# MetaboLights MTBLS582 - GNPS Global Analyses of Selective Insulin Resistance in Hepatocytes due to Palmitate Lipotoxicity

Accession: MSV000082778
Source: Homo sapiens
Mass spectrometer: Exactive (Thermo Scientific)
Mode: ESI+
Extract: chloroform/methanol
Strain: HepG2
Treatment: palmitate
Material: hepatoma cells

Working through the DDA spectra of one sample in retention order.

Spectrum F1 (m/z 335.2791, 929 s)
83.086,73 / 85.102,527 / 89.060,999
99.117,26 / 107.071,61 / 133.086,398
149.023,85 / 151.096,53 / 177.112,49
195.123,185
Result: Likely formula C18H38O5 ([M+H]+, ion C18H39O5+). Likely class: Organooxygen compounds. Estimated probability 0.98.
Ranked candidates for C18H38O5 [M+H]+: 2-[2-[2-(2-decoxyethoxy)ethoxy]ethoxy]ethanol, CCCCCCCCCCOCCOCCOCCOCCO (0.30); 2-[2-[2-[2-(3-methylnonoxy)ethoxy]ethoxy]ethoxy]ethanol, CCCCCCC(C)CCOCCOCCOCCOCCO (0.07); 2-[2-[2-[2-(8-methylnonoxy)ethoxy]ethoxy]ethoxy]ethanol, CC(C)CCCCCCCOCCOCCOCCOCCO (0.06); 2-[2-[2-[2-(7-methylnonoxy)ethoxy]ethoxy]ethoxy]ethanol, CCC(C)CCCCCCOCCOCCOCCOCCO (0.03); not listed (0.54)
Peak assignments: 83.086 = C6H11+; 85.102 = C6H13+; 107.071 = C4H11O3+; 151.096 = C6H15O4+; 195.123 = C8H19O5+

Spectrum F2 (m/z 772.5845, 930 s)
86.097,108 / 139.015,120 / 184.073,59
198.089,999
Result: Ion formula C43H83NO8P+; adduct and structure open. Likely class: Glycerophospholipids. Estimated probability 0.98.
Peak assignments: 86.097 = C5H12N+; 139.015 = C3H8O4P+; 184.073 = C5H15NO4P+; 198.089 = C6H17NO4P+

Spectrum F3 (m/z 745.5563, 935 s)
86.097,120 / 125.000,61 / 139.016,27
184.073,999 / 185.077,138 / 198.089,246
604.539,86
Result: Not annotated.

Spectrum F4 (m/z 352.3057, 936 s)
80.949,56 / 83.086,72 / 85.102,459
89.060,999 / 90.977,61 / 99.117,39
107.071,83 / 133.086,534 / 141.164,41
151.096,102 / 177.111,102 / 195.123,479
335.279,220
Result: Likely formula C18H38O5 ([M+NH4]+, ion C18H42NO5+). Likely class: Organooxygen compounds. Estimated probability 0.99.
Ranked candidates for C18H38O5 [M+NH4]+: 2-[2-[2-(2-decoxyethoxy)ethoxy]ethoxy]ethanol, CCCCCCCCCCOCCOCCOCCOCCO (0.20); 2-[2-[2-[2-(8-methylnonoxy)ethoxy]ethoxy]ethoxy]ethanol, CC(C)CCCCCCCOCCOCCOCCOCCO (0.05); not listed (0.75)
Peak assignments: 83.086 = C6H11+; 85.102 = C6H13+; 107.071 = C4H11O3+; 141.164 = C10H21+; 151.096 = C6H15O4+; 195.123 = C8H19O5+

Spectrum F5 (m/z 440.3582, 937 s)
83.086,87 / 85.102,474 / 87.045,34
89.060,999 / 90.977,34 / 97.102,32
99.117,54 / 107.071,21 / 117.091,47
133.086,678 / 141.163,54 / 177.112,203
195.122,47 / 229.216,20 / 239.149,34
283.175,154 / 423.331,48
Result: Likely formula C22H46O7 ([M+NH4]+, ion C22H50NO7+). Likely class: Organooxygen compounds. Estimated probability 0.99.
Ranked candidates for C22H46O7 [M+NH4]+: CCCCCCCCCCOCCOCCOCCOCCOCCOCCO (0.45); CC(C)CCCCCCCOCCOCCOCCOCCOCCOCCO (0.06); not listed (0.49)
Peak assignments: 83.086 = C6H11+; 85.102 = C6H13+; 89.060 = C4H9O2+; 99.117 = C7H15+; 117.091 = C6H13O2+; 133.086 = C6H13O3+; 141.163 = C10H21+; 177.112 = C8H17O4+

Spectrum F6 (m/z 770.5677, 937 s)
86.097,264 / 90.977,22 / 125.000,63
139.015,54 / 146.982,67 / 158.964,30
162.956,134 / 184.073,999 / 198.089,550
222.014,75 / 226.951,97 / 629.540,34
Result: Best ion formula, uncertain: C43H81NO8P+.
Peak assignments: 86.097 = C5H12N+; 125.000 = C2H6O4P+; 139.015 = C3H8O4P+; 184.073 = C5H15NO4P+; 198.089 = C6H17NO4P+

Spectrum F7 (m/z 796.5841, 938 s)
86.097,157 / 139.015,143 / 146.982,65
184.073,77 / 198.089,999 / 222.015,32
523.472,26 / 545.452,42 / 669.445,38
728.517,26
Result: Best ion formula, uncertain: C45H83NO8P+.
Peak assignments: 86.097 = C5H12N+; 139.015 = C3H8O4P+; 184.073 = C5H15NO4P+; 198.089 = C6H17NO4P+

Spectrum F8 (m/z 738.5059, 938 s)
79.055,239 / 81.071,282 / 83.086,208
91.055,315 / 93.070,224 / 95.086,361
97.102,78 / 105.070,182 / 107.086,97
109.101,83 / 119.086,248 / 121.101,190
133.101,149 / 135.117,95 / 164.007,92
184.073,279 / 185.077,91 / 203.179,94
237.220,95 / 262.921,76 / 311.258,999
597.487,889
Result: Ion formula C39H74NNaO8P+; adduct and structure open. Likely class: Glycerophospholipids. This ion alone may not settle the call. Estimated probability 0.94.
Peak assignments: 79.055 = C6H7+; 81.071 = C6H9+; 83.086 = C6H11+; 91.055 = C7H7+; 93.070 = C7H9+; 95.086 = C7H11+; 97.102 = C7H13+; 105.070 = C8H9+; 107.086 = C8H11+; 109.101 = C8H13+; 119.086 = C9H11+; 121.101 = C9H13+; 133.101 = C10H13+; 135.117 = C10H15+; 237.220 = C14H30NaO+; 311.258 = C17H36NaO3+; 597.487 = C37H66NaO4+

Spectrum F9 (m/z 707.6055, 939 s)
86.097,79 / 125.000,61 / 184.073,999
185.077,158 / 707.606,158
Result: Unassigned.

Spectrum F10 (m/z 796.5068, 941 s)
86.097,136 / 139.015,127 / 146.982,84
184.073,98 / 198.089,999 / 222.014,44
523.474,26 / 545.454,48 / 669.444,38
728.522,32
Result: Unknown.

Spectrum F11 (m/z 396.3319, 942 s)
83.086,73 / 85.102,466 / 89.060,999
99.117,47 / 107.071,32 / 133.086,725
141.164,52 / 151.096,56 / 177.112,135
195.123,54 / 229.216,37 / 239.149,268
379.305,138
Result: Likely formula C20H42O6 ([M+NH4]+, ion C20H46NO6+). Likely class: Organooxygen compounds. Estimated probability 0.97.
Ranked candidates for C20H42O6 [M+NH4]+: 2-[2-[2-[2-(2-decoxyethoxy)ethoxy]ethoxy]ethoxy]ethanol, CCCCCCCCCCOCCOCCOCCOCCOCCO (0.52); CCCCC(C)CCCCOCCOCCOCCOCCOCCO (0.06); CCCCCCC(C)CCOCCOCCOCCOCCOCCO (0.05); CC(C)CCCCCCCOCCOCCOCCOCCOCCO (0.04); CCCCCC(C)CCCOCCOCCOCCOCCOCCO (0.04); not listed (0.29)
Peak assignments: 83.086 = C6H11+; 85.102 = C6H13+; 89.060 = C4H9O2+; 99.117 = C7H15+; 133.086 = C6H13O3+; 141.164 = C10H21+; 177.112 = C8H17O4+; 195.123 = C8H19O5+; 239.149 = C10H23O6+

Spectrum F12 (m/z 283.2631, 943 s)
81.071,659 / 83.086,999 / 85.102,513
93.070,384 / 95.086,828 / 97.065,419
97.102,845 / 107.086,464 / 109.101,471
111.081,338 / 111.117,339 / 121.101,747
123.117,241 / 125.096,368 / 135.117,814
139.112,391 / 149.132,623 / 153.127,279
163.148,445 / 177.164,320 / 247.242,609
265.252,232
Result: Ion formula C18H35O2+; adduct and structure open. Estimated probability 1.00.
Peak assignments: 81.071 = C6H9+; 83.086 = C6H11+; 85.102 = C6H13+; 93.070 = C7H9+; 95.086 = C7H11+; 97.065 = C6H9O+; 97.102 = C7H13+; 107.086 = C8H11+; 109.101 = C8H13+; 111.081 = C7H11O+; 111.117 = C8H15+; 121.101 = C9H13+; 123.117 = C9H15+; 125.096 = C8H13O+; 135.117 = C10H15+; 139.112 = C9H15O+; 149.132 = C11H17+; 153.127 = C10H17O+

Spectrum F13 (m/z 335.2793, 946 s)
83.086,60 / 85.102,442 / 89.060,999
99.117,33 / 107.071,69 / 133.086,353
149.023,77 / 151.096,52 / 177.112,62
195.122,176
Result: Likely formula C18H38O5 ([M+H]+, ion C18H39O5+). Likely class: Organooxygen compounds. Estimated probability 0.98.
Ranked candidates for C18H38O5 [M+H]+: 2-[2-[2-(2-decoxyethoxy)ethoxy]ethoxy]ethanol, CCCCCCCCCCOCCOCCOCCOCCO (0.30); 2-[2-[2-[2-(3-methylnonoxy)ethoxy]ethoxy]ethoxy]ethanol, CCCCCCC(C)CCOCCOCCOCCOCCO (0.07); 2-[2-[2-[2-(8-methylnonoxy)ethoxy]ethoxy]ethoxy]ethanol, CC(C)CCCCCCCOCCOCCOCCOCCO (0.06); 2-[2-[2-[2-(7-methylnonoxy)ethoxy]ethoxy]ethoxy]ethanol, CCC(C)CCCCCCOCCOCCOCCOCCO (0.03); not listed (0.54)
Peak assignments: 83.086 = C6H11+; 85.102 = C6H13+; 107.071 = C4H11O3+; 151.096 = C6H15O4+

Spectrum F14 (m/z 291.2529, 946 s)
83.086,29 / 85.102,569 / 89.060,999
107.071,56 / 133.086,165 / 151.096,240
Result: Likely formula C16H34O4 ([M+H]+, ion C16H35O4+). Likely class: Organooxygen compounds. Estimated probability 1.00.
Ranked candidates for C16H34O4 [M+H]+: 2-[2-(2-decoxyethoxy)ethoxy]ethanol, CCCCCCCCCCOCCOCCOCCO (0.30); 2-[2-[2-(8-methylnonoxy)ethoxy]ethoxy]ethanol, CC(C)CCCCCCCOCCOCCOCCO (0.16); 2-[2-[2-(7-methylnonoxy)ethoxy]ethoxy]ethanol, CCC(C)CCCCCCOCCOCCOCCO (0.06); 2-[2-[2-(3-methylnonoxy)ethoxy]ethoxy]ethanol, CCCCCCC(C)CCOCCOCCOCCO (0.06); not listed (0.42)
Peak assignments: 85.102 = C6H13+; 107.071 = C4H11O3+; 151.096 = C6H15O4+

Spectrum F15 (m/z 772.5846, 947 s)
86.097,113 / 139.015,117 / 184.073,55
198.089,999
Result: Ion formula C43H83NO8P+; adduct and structure open. Likely class: Glycerophospholipids. Estimated probability 0.99.
Ranked candidates for C43H83NO8P [M]+: CCCCCC=CCC=CCCCCCCCC(=O)OC(COC(=O)CCCCCCCCCCCCCCC)COP(=O)(OC)OCC[N+](C)(C)C (in silico) (0.16); not listed (0.84)
Peak assignments: 86.097 = C5H12N+; 139.015 = C3H8O4P+; 184.073 = C5H15NO4P+; 198.089 = C6H17NO4P+

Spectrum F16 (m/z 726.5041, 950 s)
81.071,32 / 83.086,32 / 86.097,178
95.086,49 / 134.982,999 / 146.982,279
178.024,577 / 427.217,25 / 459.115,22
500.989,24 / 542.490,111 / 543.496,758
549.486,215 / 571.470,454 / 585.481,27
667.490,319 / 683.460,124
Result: Lipid PC 30:1 (C38H74NO8P, [M+Na]+); chains and positions are not fixed. This ion alone may not settle the call. Estimated probability 0.91.
Peak assignments: 86.097 = C5H12N+; 95.086 = C7H11+; 134.982 = CH5NaO4P+; 146.982 = C2H5NaO4P+; 178.024 = C3H10NNaO4P+; 549.486 = C33H66NaO4+; 571.470 = C35H64NaO4+

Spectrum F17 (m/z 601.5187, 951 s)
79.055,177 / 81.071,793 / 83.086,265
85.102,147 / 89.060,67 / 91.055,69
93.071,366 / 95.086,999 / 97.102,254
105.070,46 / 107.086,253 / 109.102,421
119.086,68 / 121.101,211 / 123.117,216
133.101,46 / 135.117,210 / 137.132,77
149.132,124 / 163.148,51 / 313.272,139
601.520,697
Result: Likely formula C39H70O5 ([M+H-H2O]+, ion C39H69O4+). Likely class: Glycerolipids. Estimated probability 0.94.
Peak assignments: 79.055 = C6H7+; 81.071 = C6H9+; 83.086 = C6H11+; 85.102 = C6H13+; 91.055 = C7H7+; 93.071 = C7H9+; 95.086 = C7H11+; 97.102 = C7H13+; 105.070 = C8H9+; 107.086 = C8H11+; 109.102 = C8H13+; 119.086 = C9H11+; 121.101 = C9H13+; 123.117 = C9H15+; 135.117 = C10H15+; 137.132 = C10H17+; 163.148 = C12H19+; 601.520 = C39H69O4+ precursor

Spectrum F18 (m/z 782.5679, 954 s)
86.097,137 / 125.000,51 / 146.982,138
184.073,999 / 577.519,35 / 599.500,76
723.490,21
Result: Ion formula C42H82NNaO8P+; adduct and structure open. Likely class: Glycerophospholipids. Estimated probability 0.95.
Peak assignments: 86.097 = C5H12N+; 146.982 = C2H5NaO4P+

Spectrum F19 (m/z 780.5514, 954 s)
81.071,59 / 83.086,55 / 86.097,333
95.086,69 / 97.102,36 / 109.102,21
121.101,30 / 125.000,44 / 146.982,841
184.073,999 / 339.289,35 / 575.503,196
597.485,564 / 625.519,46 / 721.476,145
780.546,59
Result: Ion formula C42H80NNaO8P+; adduct and structure open. Likely class: Glycerophospholipids. Estimated probability 0.99.
Peak assignments: 81.071 = C6H9+; 83.086 = C6H11+; 86.097 = C5H12N+; 95.086 = C7H11+; 146.982 = C2H5NaO4P+; 575.503 = C35H68NaO4+; 780.546 = C42H80NNaO8P+ precursor

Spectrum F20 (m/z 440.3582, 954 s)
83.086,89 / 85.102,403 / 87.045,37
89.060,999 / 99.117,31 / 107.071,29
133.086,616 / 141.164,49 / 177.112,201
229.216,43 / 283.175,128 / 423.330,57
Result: Likely formula C22H46O7 ([M+NH4]+, ion C22H50NO7+). Likely class: Organooxygen compounds. Estimated probability 0.99.
Ranked candidates for C22H46O7 [M+NH4]+: CCCCCCCCCCOCCOCCOCCOCCOCCOCCO (0.45); CC(C)CCCCCCCOCCOCCOCCOCCOCCOCCO (0.06); not listed (0.49)
Peak assignments: 83.086 = C6H11+; 85.102 = C6H13+; 89.060 = C4H9O2+; 133.086 = C6H13O3+; 141.164 = C10H21+; 177.112 = C8H17O4+

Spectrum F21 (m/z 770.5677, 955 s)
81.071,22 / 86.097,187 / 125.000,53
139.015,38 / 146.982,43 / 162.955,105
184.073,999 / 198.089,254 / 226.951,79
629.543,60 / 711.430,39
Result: Ion formula C43H81NO8P+; adduct and structure open. Likely class: Glycerophospholipids. Estimated probability 0.97.
Peak assignments: 86.097 = C5H12N+; 125.000 = C2H6O4P+; 184.073 = C5H15NO4P+; 198.089 = C6H17NO4P+

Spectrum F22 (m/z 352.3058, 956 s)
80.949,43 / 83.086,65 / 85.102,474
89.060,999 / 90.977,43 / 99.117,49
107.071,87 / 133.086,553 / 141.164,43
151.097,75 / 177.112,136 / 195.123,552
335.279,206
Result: Likely formula C18H38O5 ([M+NH4]+, ion C18H42NO5+). Likely class: Organooxygen compounds. Estimated probability 0.99.
Ranked candidates for C18H38O5 [M+NH4]+: 2-[2-[2-(2-decoxyethoxy)ethoxy]ethoxy]ethanol, CCCCCCCCCCOCCOCCOCCOCCO (0.20); 2-[2-[2-[2-(8-methylnonoxy)ethoxy]ethoxy]ethoxy]ethanol, CC(C)CCCCCCCOCCOCCOCCOCCO (0.05); not listed (0.75)
Peak assignments: 83.086 = C6H11+; 85.102 = C6H13+; 99.117 = C7H15+; 107.071 = C4H11O3+; 141.164 = C10H21+; 151.097 = C6H15O4+; 195.123 = C8H19O5+

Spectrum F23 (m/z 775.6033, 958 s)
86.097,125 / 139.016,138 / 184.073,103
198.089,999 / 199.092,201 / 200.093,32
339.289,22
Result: No annotation.

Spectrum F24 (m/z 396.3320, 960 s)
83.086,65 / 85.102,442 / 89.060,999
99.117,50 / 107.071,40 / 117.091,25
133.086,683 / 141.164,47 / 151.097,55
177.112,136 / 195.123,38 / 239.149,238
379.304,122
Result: Likely formula C20H42O6 ([M+NH4]+, ion C20H46NO6+). Likely class: Organooxygen compounds. Estimated probability 0.97.
Ranked candidates for C20H42O6 [M+NH4]+: 2-[2-[2-[2-(2-decoxyethoxy)ethoxy]ethoxy]ethoxy]ethanol, CCCCCCCCCCOCCOCCOCCOCCOCCO (0.52); CCCCC(C)CCCCOCCOCCOCCOCCOCCO (0.06); CCCCCCC(C)CCOCCOCCOCCOCCOCCO (0.05); CC(C)CCCCCCCOCCOCCOCCOCCOCCO (0.04); CCCCCC(C)CCCOCCOCCOCCOCCOCCO (0.04); not listed (0.29)
Peak assignments: 83.086 = C6H11+; 85.102 = C6H13+; 89.060 = C4H9O2+; 99.117 = C7H15+; 133.086 = C6H13O3+; 141.164 = C10H21+; 151.097 = C6H15O4+

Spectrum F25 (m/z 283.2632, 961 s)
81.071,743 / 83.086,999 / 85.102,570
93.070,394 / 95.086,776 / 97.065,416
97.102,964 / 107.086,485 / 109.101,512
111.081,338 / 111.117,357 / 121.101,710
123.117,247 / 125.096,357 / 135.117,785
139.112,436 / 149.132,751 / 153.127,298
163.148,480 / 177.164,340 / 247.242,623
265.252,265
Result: Ion formula C18H35O2+; adduct and structure open. Estimated probability 1.00.
Peak assignments: 81.071 = C6H9+; 83.086 = C6H11+; 85.102 = C6H13+; 93.070 = C7H9+; 95.086 = C7H11+; 97.065 = C6H9O+; 97.102 = C7H13+; 107.086 = C8H11+; 109.101 = C8H13+; 111.081 = C7H11O+; 111.117 = C8H15+; 121.101 = C9H13+; 123.117 = C9H15+; 125.096 = C8H13O+; 135.117 = C10H15+; 139.112 = C9H15O+; 149.132 = C11H17+; 153.127 = C10H17O+
